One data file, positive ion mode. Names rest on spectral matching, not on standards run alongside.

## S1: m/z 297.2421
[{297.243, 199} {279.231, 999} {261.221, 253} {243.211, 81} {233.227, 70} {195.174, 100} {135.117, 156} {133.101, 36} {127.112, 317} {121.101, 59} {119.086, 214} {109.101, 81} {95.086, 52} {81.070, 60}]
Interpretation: Level 3: C18H32O3 | [M+H]+ | FA 18:2;O or isomer. Observed at 373 s.

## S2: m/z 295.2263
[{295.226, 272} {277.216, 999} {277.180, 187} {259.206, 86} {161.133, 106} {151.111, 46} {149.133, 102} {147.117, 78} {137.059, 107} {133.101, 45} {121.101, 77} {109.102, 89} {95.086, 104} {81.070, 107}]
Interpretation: Fragment formulas: 277.216 C18H29O2+, 161.133 C12H17+, 95.086 C7H11+, 81.070 C6H9+. C18H30O3, [M+H]+: FA 18:3;O or an isomer (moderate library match). The places of the oxygens and of any double bond are not determined. Observed at 385 s.

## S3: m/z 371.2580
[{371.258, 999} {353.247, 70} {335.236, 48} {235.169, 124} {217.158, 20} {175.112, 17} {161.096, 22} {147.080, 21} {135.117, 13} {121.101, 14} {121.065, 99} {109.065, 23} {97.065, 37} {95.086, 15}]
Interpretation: Level 3: C24H34O3 | [M+H]+ | CC(CCC(=O)O)C1CCC2C3=CC=C4CC(=O)CCC4(C)C3CCC21C or isomer. Observed at 395 s.

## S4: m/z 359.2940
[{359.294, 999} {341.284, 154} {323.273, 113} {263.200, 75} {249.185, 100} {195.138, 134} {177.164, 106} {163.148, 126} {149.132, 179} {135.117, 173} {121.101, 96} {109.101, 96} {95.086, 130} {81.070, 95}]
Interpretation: Level 2: Lithocholic acid | C24H40O3 | [M+H-H2O]+ | CC(CCC(=O)O)C1CCC2C3CCC4CC(O)CCC4(C)C3CCC12C. Observed at 415 s.

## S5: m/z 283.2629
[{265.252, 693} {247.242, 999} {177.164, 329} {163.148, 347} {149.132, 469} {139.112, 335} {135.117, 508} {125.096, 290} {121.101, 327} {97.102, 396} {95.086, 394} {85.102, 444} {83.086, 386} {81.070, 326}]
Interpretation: Losses: H2O (water) to 265.252, H4O2 (two waters) to 247.242. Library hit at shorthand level: FA 18:1 | C18H34O2 | [M+H]+. The chain is known only by its carbons and double bonds. Observed at 425 s.

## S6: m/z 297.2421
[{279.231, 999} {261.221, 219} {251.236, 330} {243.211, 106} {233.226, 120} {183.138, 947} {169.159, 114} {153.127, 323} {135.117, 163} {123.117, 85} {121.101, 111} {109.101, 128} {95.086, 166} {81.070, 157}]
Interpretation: Neutral losses: H2O (water) to 279.231, CH2O2 (formic acid (or H2O + CO)) to 251.236. Tentative: FA 18:2;O (C18H32O3, [M+H]+). Observed at 427 s.

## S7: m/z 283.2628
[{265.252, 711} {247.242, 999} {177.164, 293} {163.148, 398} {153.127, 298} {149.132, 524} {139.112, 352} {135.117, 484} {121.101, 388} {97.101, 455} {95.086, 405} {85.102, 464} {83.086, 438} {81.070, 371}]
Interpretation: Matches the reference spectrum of FA 18:1: C18H34O2, ion [M+H]+. Observed at 431 s.

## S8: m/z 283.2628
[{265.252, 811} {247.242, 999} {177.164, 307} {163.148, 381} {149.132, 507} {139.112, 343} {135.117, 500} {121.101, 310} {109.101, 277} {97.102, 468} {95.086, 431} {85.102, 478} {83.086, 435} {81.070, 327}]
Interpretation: Fragments: 265.252 C18H33O+, 247.242 C18H31+. FA 18:1, C18H34O2, [M+H]+ (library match). Observed at 436 s.

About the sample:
Source: Homo sapiens
Instrument: Q Exactive
Method: Q Exactive
Material: feces
Dataset: AMG SeedGrant
MassIVE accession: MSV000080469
